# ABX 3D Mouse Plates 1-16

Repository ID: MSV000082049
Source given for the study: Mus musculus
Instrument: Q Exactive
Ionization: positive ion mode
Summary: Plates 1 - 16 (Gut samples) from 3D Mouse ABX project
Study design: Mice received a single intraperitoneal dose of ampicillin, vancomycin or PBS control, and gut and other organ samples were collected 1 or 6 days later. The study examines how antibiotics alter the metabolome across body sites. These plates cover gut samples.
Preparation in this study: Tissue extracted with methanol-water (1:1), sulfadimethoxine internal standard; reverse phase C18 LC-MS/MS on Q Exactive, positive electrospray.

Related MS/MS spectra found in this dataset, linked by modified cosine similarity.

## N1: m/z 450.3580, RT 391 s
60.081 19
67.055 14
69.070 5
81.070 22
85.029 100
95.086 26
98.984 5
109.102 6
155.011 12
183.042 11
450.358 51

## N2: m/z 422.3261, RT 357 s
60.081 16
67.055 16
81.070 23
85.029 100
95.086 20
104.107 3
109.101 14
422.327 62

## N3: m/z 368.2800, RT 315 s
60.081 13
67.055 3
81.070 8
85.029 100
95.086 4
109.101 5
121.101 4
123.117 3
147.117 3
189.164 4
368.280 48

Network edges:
N2 to N1: +28.032, +C2H4
N3 to N2: +54.046, +C4H6

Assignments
N1: acylcarnitine; CAR 20:3; C27H47NO4; [M+H]+.
N2: Assigned ions: 85.029 C4H5O2+, 81.070 C6H9+. Ion formula C25H44NO4+; adduct and structure open. Likely class: Fatty Acyls.
N3: Ion formula C21H38NO4+; adduct and structure open. Likely class: Fatty Acyls.
